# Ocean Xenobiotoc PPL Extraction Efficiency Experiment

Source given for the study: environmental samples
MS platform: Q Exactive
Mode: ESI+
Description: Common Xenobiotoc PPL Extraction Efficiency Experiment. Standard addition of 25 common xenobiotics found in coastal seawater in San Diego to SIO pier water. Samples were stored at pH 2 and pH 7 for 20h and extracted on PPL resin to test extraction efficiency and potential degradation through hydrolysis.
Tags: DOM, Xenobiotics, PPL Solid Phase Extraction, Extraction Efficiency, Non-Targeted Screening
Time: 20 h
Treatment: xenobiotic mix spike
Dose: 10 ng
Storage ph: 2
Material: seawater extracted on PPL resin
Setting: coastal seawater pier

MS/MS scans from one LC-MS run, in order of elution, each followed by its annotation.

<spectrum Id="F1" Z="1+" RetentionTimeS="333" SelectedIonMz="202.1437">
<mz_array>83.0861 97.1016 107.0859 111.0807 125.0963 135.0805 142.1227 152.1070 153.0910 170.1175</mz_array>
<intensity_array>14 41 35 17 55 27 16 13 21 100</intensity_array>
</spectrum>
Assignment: Ion C10H20NO3+, likely [M+H]+ of C10H19NO3; structure open.
Structure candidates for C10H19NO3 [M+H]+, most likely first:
  methyl 9-amino-9-oxononanoate, COC(=O)CCCCCCCC(N)=O, p=0.42
  10-amino-10-oxodecanoic acid, NC(=O)CCCCCCCCC(=O)O, p=0.03
  8-amino-3,6-dimethyl-8-oxooctanoic acid, CC(CCC(C)CC(=O)O)CC(N)=O, p=0.03
  other, p=0.52
Annotated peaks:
  83.0861 C6H11+
  97.1016 C7H13+
  107.0859 C8H11+
  111.0807 C7H11O+
  125.0963 C8H13O+
  135.0805 C9H11O+
  142.1227 C8H16NO+
  152.1070 C9H14NO+
  153.0910 C9H13O2+
  170.1175 C9H16NO2+

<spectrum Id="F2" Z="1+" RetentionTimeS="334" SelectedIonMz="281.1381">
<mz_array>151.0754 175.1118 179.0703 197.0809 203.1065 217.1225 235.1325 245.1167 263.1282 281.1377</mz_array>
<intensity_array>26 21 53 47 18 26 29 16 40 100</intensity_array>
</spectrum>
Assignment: Ion C15H21O5+, likely [M+H]+ of C15H20O5; structure open.
Annotated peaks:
  151.0754 C9H11O2+
  175.1118 C12H15O+
  179.0703 C10H11O3+
  197.0809 C10H13O4+
  203.1065 C13H15O2+
  217.1225 C14H17O2+
  263.1282 C15H19O4+
  281.1377 precursor

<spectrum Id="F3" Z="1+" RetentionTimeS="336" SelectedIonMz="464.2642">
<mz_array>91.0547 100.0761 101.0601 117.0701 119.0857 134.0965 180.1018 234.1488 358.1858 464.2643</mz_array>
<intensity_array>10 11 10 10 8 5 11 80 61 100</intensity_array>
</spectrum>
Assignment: Ion formula C25H38NO7+; adduct and structure open.
Annotated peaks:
  91.0547 C7H7+
  100.0761 C5H10NO+
  101.0601 C5H9O2+
  117.0701 C9H9+
  119.0857 C9H11+
  134.0965 C9H12N+
  180.1018 C10H14NO2+
  234.1488 C14H20NO2+
  464.2643 precursor

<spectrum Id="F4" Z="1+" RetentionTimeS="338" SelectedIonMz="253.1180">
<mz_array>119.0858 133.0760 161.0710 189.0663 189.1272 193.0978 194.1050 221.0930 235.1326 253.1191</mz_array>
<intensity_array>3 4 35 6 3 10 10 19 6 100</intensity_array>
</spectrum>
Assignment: Ion C12H17N2O4+, likely [M+H]+ of C12H16N2O4; structure open.
Structure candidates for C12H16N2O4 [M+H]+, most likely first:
  methyl 3-[5-(3-methoxy-3-oxopropyl)pyrazin-2-yl]propanoate, COC(=O)CCc1cnc(CCC(=O)OC)cn1, p=0.11
  other, p=0.89
Annotated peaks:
  119.0858 C9H11+
  133.0760 C8H9N2+
  161.0710 C9H9N2O+
  189.0663 C10H9N2O2+
  193.0978 C10H13N2O2+
  194.1050 C10H14N2O2+•
  221.0930 C11H13N2O3+
  253.1191 precursor

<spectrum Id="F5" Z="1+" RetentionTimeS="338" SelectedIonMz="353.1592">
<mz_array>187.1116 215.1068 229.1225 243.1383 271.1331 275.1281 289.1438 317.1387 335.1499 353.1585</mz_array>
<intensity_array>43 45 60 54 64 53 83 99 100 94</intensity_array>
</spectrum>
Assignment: Ion C18H25O7+, likely [M+H]+ of C18H24O7; structure open.
Annotated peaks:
  187.1116 C13H15O+
  215.1068 C14H15O2+
  229.1225 C15H17O2+
  243.1383 C16H19O2+
  271.1331 C17H19O3+
  275.1281 C16H19O4+
  289.1438 C17H21O4+
  317.1387 C18H21O5+
  335.1499 C18H23O6+
  353.1585 precursor

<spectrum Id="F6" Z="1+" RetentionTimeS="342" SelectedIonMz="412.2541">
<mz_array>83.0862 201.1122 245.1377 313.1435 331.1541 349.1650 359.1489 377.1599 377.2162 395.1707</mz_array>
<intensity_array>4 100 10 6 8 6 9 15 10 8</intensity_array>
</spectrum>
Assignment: Ion C18H38NO9+, likely [M+NH4]+ of C18H34O9; structure open.
Structure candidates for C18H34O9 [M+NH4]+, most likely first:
  O=C(O)CCCCCCC(=O)OCCOCCOCCOCCOCCO (in silico), p=0.13
  other, p=0.87
Annotated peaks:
  83.0862 C6H11+
  201.1122 C10H17O4+

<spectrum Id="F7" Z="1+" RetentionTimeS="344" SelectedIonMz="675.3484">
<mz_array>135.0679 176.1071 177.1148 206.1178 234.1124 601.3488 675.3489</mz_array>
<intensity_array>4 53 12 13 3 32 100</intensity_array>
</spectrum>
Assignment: Unknown.

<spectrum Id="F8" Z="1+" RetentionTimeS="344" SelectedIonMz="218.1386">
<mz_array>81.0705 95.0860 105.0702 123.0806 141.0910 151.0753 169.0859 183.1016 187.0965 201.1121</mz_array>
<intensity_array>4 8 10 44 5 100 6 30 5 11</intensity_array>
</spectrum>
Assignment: Ion formula C10H20NO4+; adduct and structure open.
Annotated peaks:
  95.0860 C7H11+
  105.0702 C8H9+
  123.0806 C8H11O+
  141.0910 C8H13O2+
  151.0753 C9H11O2+
  169.0859 C9H13O3+
  183.1016 C10H15O3+
  187.0965 C9H15O4+
  201.1121 C10H17O4+
